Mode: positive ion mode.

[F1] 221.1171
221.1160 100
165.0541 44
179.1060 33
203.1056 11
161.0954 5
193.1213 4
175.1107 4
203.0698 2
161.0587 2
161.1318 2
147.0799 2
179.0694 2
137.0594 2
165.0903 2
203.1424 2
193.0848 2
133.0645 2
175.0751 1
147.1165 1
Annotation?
Ion formula C13H17O3+; adduct and structure open. (p = 1.00). RT 14.4 min.
Peaks:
- 221.1160 C13H17O3+ precursor
- 203.1056 C13H15O2+ (H2O lost)
- 193.1213 C12H17O2+ (CO lost)
- 179.1060 C11H15O2+ (C2H2O lost)
- 175.1107 C12H15O+ (CH2O2 lost)
- 165.0541 C9H9O3+ (C4H8 lost)
- 161.0954 C11H13O+ (C2H4O2 lost)
- 161.0587 C10H9O2+ (C3H8O lost)
- 147.0799 C10H11O+ (C3H6O2 lost)

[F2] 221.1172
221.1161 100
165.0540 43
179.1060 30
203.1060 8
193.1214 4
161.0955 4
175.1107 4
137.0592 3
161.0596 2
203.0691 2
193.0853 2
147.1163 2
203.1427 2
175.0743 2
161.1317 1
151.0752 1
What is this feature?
Ion formula C13H17O3+; adduct and structure open. (p = 1.00). RT 15.1 min.
Peaks:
- 221.1161 C13H17O3+ precursor
- 203.1060 C13H15O2+ (H2O lost)
- 193.1214 C12H17O2+ (CO lost)
- 193.0853 C11H13O3+ (C2H4 lost)
- 179.1060 C11H15O2+ (C2H2O lost)
- 175.1107 C12H15O+ (CH2O2 lost)
- 165.0540 C9H9O3+ (C4H8 lost)
- 161.0955 C11H13O+ (C2H4O2 lost)
- 161.0596 C10H9O2+ (C3H8O lost)
- 147.1163 C11H15+ (C2H2O3 lost)
- 137.0592 C8H9O2+ (C5H8O lost)

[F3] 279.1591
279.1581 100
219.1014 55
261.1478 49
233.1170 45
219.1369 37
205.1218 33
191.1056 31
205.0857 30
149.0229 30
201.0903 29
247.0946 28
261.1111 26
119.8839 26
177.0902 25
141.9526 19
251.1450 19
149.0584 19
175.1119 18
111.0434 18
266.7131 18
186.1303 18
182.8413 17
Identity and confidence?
Ion formula C16H23O4+; adduct and structure open. (p = 0.99). RT 14.8 min.
Peaks:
- 279.1581 C16H23O4+ precursor
- 261.1478 C16H21O3+ (H2O lost)
- 233.1170 C14H17O3+ (C2H6O lost)
- 219.1369 C14H19O2+ (C2H4O2 lost)
- 219.1014 C13H15O3+ (C3H8O lost)
- 205.1218 C13H17O2+ (C3H6O2 lost)
- 205.0857 C12H13O3+ (C4H10O lost)
- 201.0903 C13H13O2+ (C3H10O2 lost)
- 191.1056 C12H15O2+ (C4H8O2 lost)
- 177.0902 C11H13O2+ (C5H10O2 lost)
- 175.1119 C12H15O+ (C4H8O3 lost)
- 149.0584 C9H9O2+ (C7H14O2 lost)
- 149.0229 C8H5O3+ (C8H18O lost)
- 111.0434 C6H7O2+ (C10H16O2 lost)

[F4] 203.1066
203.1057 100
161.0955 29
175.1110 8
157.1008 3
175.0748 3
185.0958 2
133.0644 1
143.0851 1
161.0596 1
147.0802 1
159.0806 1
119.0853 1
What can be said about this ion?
Ion formula C13H15O2+; adduct and structure open. (p = 1.00). RT 14.6 min.
Peaks:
- 203.1057 C13H15O2+ precursor
- 185.0958 C13H13O+ (H2O lost)
- 175.1110 C12H15O+ (CO lost)
- 175.0748 C11H11O2+ (C2H4 lost)
- 161.0955 C11H13O+ (C2H2O lost)
- 161.0596 C10H9O2+ (C3H6 lost)
- 157.1008 C12H13+ (CH2O2 lost)
- 143.0851 C11H11+ (C2H4O2 lost)
- 133.0644 C9H9O+ (C4H6O lost)

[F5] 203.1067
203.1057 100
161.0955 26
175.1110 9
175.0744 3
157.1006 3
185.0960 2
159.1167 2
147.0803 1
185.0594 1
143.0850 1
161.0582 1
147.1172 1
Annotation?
Ion formula C13H15O2+; adduct and structure open. (p = 1.00). RT 14.8 min.
Peaks:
- 203.1057 C13H15O2+ precursor
- 185.0960 C13H13O+ (H2O lost)
- 175.1110 C12H15O+ (CO lost)
- 175.0744 C11H11O2+ (C2H4 lost)
- 161.0955 C11H13O+ (C2H2O lost)
- 161.0582 C10H9O2+ (C3H6 lost)
- 159.1167 C12H15+ (CO2 lost)
- 157.1006 C12H13+ (CH2O2 lost)
- 147.0803 C10H11O+ (C3H4O lost)
- 143.0850 C11H11+ (C2H4O2 lost)

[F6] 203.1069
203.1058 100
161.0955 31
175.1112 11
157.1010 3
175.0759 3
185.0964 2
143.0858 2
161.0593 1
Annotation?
Ion formula C13H15O2+; adduct and structure open. (p = 1.00). RT 15.2 min.
Peaks:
- 203.1058 C13H15O2+ precursor
- 175.1112 C12H15O+ (CO lost)
- 161.0955 C11H13O+ (C2H2O lost)
- 161.0593 C10H9O2+ (C3H6 lost)
- 157.1010 C12H13+ (CH2O2 lost)
- 143.0858 C11H11+ (C2H4O2 lost)

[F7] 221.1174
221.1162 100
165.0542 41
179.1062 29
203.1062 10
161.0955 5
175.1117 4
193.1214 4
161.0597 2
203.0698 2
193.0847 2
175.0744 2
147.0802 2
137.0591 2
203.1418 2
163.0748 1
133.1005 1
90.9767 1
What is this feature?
Ion formula C13H17O3+; adduct and structure open. (p = 1.00). RT 14.8 min.
Peaks:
- 221.1162 C13H17O3+ precursor
- 203.1062 C13H15O2+ (H2O lost)
- 193.1214 C12H17O2+ (CO lost)
- 193.0847 C11H13O3+ (C2H4 lost)
- 179.1062 C11H15O2+ (C2H2O lost)
- 175.1117 C12H15O+ (CH2O2 lost)
- 175.0744 C11H11O2+ (C2H6O lost)
- 165.0542 C9H9O3+ (C4H8 lost)
- 161.0955 C11H13O+ (C2H4O2 lost)
- 161.0597 C10H9O2+ (C3H8O lost)
- 147.0802 C10H11O+ (C3H6O2 lost)

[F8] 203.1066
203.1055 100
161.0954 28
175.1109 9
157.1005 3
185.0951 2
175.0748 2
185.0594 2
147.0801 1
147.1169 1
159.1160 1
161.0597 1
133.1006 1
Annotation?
Ion formula C13H15O2+; adduct and structure open. (p = 1.00). RT 14.5 min.
Peaks:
- 203.1055 C13H15O2+ precursor
- 185.0951 C13H13O+ (H2O lost)
- 175.1109 C12H15O+ (CO lost)
- 175.0748 C11H11O2+ (C2H4 lost)
- 161.0954 C11H13O+ (C2H2O lost)
- 157.1005 C12H13+ (CH2O2 lost)
- 147.1169 C11H15+ (C2O2 lost)
- 147.0801 C10H11O+ (C3H4O lost)

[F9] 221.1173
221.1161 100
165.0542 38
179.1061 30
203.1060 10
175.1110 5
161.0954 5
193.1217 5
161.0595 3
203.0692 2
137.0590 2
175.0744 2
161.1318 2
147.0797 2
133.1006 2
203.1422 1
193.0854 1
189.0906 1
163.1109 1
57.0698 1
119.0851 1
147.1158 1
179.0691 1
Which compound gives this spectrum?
Ion formula C13H17O3+; adduct and structure open. (p = 1.00). RT 14.9 min.
Peaks:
- 221.1161 C13H17O3+ precursor
- 203.1060 C13H15O2+ (H2O lost)
- 193.1217 C12H17O2+ (CO lost)
- 179.1061 C11H15O2+ (C2H2O lost)
- 175.1110 C12H15O+ (CH2O2 lost)
- 175.0744 C11H11O2+ (C2H6O lost)
- 165.0542 C9H9O3+ (C4H8 lost)
- 161.0954 C11H13O+ (C2H4O2 lost)
- 161.0595 C10H9O2+ (C3H8O lost)
- 147.0797 C10H11O+ (C3H6O2 lost)
- 137.0590 C8H9O2+ (C5H8O lost)

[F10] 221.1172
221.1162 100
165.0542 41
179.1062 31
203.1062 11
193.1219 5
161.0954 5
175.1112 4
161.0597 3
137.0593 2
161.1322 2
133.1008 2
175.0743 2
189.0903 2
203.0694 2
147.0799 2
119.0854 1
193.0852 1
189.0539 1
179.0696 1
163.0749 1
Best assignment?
Ion formula C13H17O3+; adduct and structure open. (p = 1.00). RT 14.6 min.
Peaks:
- 221.1162 C13H17O3+ precursor
- 203.1062 C13H15O2+ (H2O lost)
- 193.1219 C12H17O2+ (CO lost)
- 189.0903 C12H13O2+ (CH4O lost)
- 179.1062 C11H15O2+ (C2H2O lost)
- 175.1112 C12H15O+ (CH2O2 lost)
- 175.0743 C11H11O2+ (C2H6O lost)
- 165.0542 C9H9O3+ (C4H8 lost)
- 161.0954 C11H13O+ (C2H4O2 lost)
- 161.0597 C10H9O2+ (C3H8O lost)
- 137.0593 C8H9O2+ (C5H8O lost)
- 133.1008 C10H13+ (C3H4O3 lost)

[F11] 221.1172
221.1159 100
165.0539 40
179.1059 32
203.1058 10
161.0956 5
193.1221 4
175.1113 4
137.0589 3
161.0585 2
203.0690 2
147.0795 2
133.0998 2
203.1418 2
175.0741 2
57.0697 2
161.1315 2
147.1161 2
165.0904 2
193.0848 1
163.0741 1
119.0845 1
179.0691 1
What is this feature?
Ion formula C13H17O3+; adduct and structure open. (p = 1.00). RT 14.4 min.
Peaks:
- 221.1159 C13H17O3+ precursor
- 203.1058 C13H15O2+ (H2O lost)
- 193.1221 C12H17O2+ (CO lost)
- 179.1059 C11H15O2+ (C2H2O lost)
- 175.1113 C12H15O+ (CH2O2 lost)
- 175.0741 C11H11O2+ (C2H6O lost)
- 165.0539 C9H9O3+ (C4H8 lost)
- 161.0956 C11H13O+ (C2H4O2 lost)
- 161.0585 C10H9O2+ (C3H8O lost)
- 147.0795 C10H11O+ (C3H6O2 lost)
- 137.0589 C8H9O2+ (C5H8O lost)
- 133.0998 C10H13+ (C3H4O3 lost)
- 57.0697 C4H9+ (C9H8O3 lost)

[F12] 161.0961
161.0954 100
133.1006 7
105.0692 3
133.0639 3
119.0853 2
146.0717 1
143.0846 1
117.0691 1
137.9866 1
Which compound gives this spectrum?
Ion formula C11H13O+; adduct and structure open. May be an in-source fragment. (p = 1.00). RT 15.1 min.
Peaks:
- 161.0954 C11H13O+ precursor
- 146.0717 C10H10O+•
- 143.0846 C11H11+ (H2O lost)
- 133.1006 C10H13+ (CO lost)
- 133.0639 C9H9O+ (C2H4 lost)
- 119.0853 C9H11+ (C2H2O lost)
- 117.0691 C9H9+ (C2H4O lost)
- 105.0692 C8H9+ (C3H4O lost)

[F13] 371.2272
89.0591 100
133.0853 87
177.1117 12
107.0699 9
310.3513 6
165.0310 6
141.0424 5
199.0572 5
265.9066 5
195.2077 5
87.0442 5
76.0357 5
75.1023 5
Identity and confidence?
[M+H]+ of C16H34O9: Octaethylene glycol, OCCOCCOCCOCCOCCOCCOCCOCCO, or an isomer much like it. Class: Organooxygen compounds. (p = 0.92). RT 15.0 min.
Chance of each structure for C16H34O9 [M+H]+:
- Octaethylene glycol, OCCOCCOCCOCCOCCOCCOCCOCCO: 0.45
- other: 0.55
Peaks:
- 177.1117 C8H17O4+ (C8H18O5 lost)
- 133.0853 C6H13O3+
- 107.0699 C4H11O3+
- 89.0591 C4H9O2+
- 87.0442 C4H7O2+

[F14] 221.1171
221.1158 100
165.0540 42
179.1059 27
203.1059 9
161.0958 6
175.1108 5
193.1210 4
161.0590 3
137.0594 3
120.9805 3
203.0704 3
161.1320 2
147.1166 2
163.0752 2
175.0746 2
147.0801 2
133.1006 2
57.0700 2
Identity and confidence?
Ion formula C13H17O3+; adduct and structure open. (p = 1.00). RT 14.2 min.
Peaks:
- 221.1158 C13H17O3+ precursor
- 203.1059 C13H15O2+ (H2O lost)
- 193.1210 C12H17O2+ (CO lost)
- 179.1059 C11H15O2+ (C2H2O lost)
- 175.1108 C12H15O+ (CH2O2 lost)
- 175.0746 C11H11O2+ (C2H6O lost)
- 165.0540 C9H9O3+ (C4H8 lost)
- 163.0752 C10H11O2+ (C3H6O lost)
- 161.0958 C11H13O+ (C2H4O2 lost)
- 161.0590 C10H9O2+ (C3H8O lost)
- 147.1166 C11H15+ (C2H2O3 lost)
- 147.0801 C10H11O+ (C3H6O2 lost)
- 137.0594 C8H9O2+ (C5H8O lost)
- 133.1006 C10H13+ (C3H4O3 lost)
- 57.0700 C4H9+ (C9H8O3 lost)

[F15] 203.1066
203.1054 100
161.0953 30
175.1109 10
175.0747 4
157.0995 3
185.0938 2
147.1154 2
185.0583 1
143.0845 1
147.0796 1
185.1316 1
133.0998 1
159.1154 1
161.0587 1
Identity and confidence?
Ion formula C13H15O2+; adduct and structure open. (p = 1.00). RT 15.0 min.
Peaks:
- 203.1054 C13H15O2+ precursor
- 175.1109 C12H15O+ (CO lost)
- 175.0747 C11H11O2+ (C2H4 lost)
- 161.0953 C11H13O+ (C2H2O lost)
- 157.0995 C12H13+ (CH2O2 lost)
- 147.1154 C11H15+ (C2O2 lost)

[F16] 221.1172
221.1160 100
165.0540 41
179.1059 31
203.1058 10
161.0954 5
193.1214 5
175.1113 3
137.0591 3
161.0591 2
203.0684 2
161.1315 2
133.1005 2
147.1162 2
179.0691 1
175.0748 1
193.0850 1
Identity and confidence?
Ion formula C13H17O3+; adduct and structure open. (p = 1.00). RT 15.0 min.
Peaks:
- 221.1160 C13H17O3+ precursor
- 203.1058 C13H15O2+ (H2O lost)
- 193.1214 C12H17O2+ (CO lost)
- 179.1059 C11H15O2+ (C2H2O lost)
- 175.1113 C12H15O+ (CH2O2 lost)
- 165.0540 C9H9O3+ (C4H8 lost)
- 161.0954 C11H13O+ (C2H4O2 lost)
- 161.0591 C10H9O2+ (C3H8O lost)
- 137.0591 C8H9O2+ (C5H8O lost)

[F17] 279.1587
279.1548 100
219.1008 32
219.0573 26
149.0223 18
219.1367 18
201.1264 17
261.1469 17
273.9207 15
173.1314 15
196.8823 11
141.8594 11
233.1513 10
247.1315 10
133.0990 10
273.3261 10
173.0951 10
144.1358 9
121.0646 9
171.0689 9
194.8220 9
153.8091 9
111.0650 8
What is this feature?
Ion formula C16H23O4+; adduct and structure open. (p = 0.99). RT 15.0 min.
Chance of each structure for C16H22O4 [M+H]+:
- Alpiniaterpene A, C=C1CCC(C(C)C(=O)O)C2C=C(C(=O)OC)CCC12: 0.11
- Gymnodrimane D, COC1OC2OC(=O)C3=CCC4C(C)(C)CCCC14C32: 0.04
- other: 0.85
Peaks:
- 279.1548 C16H23O4+ precursor
- 261.1469 C16H21O3+ (H2O lost)
- 247.1315 C15H19O3+ (CH4O lost)
- 219.1367 C14H19O2+ (C2H4O2 lost)
- 219.1008 C13H15O3+ (C3H8O lost)
- 201.1264 C14H17O+ (C2H6O3 lost)
- 173.1314 C13H17+ (C3H6O4 lost)
- 173.0951 C12H13O+ (C4H10O3 lost)
- 149.0223 C8H5O3+ (C8H18O lost)
- 121.0646 C8H9O+ (C8H14O3 lost)

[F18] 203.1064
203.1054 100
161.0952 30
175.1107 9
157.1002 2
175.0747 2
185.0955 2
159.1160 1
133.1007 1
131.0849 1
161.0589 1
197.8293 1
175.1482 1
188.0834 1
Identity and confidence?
Ion formula C13H15O2+; adduct and structure open. (p = 1.00). RT 15.0 min.
Peaks:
- 203.1054 C13H15O2+ precursor
- 185.0955 C13H13O+ (H2O lost)
- 175.1107 C12H15O+ (CO lost)
- 175.0747 C11H11O2+ (C2H4 lost)
- 161.0952 C11H13O+ (C2H2O lost)
- 159.1160 C12H15+ (CO2 lost)
- 157.1002 C12H13+ (CH2O2 lost)

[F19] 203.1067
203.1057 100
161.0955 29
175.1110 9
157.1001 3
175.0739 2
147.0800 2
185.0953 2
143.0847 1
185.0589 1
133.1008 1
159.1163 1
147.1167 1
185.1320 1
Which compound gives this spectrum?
Ion formula C13H15O2+; adduct and structure open. (p = 1.00). RT 14.7 min.
Peaks:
- 203.1057 C13H15O2+ precursor
- 185.0953 C13H13O+ (H2O lost)
- 175.1110 C12H15O+ (CO lost)
- 175.0739 C11H11O2+ (C2H4 lost)
- 161.0955 C11H13O+ (C2H2O lost)
- 159.1163 C12H15+ (CO2 lost)
- 157.1001 C12H13+ (CH2O2 lost)
- 147.0800 C10H11O+ (C3H4O lost)
- 143.0847 C11H11+ (C2H4O2 lost)
- 133.1008 C10H13+ (C3H2O2 lost)

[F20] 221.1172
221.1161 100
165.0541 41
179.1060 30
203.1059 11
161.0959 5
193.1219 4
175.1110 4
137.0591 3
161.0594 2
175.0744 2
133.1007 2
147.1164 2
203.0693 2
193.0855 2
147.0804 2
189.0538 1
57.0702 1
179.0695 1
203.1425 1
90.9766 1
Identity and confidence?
Ion formula C13H17O3+; adduct and structure open. (p = 1.00). RT 14.6 min.
Peaks:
- 221.1161 C13H17O3+ precursor
- 203.1059 C13H15O2+ (H2O lost)
- 193.1219 C12H17O2+ (CO lost)
- 193.0855 C11H13O3+ (C2H4 lost)
- 179.1060 C11H15O2+ (C2H2O lost)
- 175.1110 C12H15O+ (CH2O2 lost)
- 175.0744 C11H11O2+ (C2H6O lost)
- 165.0541 C9H9O3+ (C4H8 lost)
- 161.0959 C11H13O+ (C2H4O2 lost)
- 161.0594 C10H9O2+ (C3H8O lost)
- 147.1164 C11H15+ (C2H2O3 lost)
- 137.0591 C8H9O2+ (C5H8O lost)
- 133.1007 C10H13+ (C3H4O3 lost)

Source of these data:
Source given for the study: environmental samples
Acquired on: LTQ Orbitrap Elite
Material: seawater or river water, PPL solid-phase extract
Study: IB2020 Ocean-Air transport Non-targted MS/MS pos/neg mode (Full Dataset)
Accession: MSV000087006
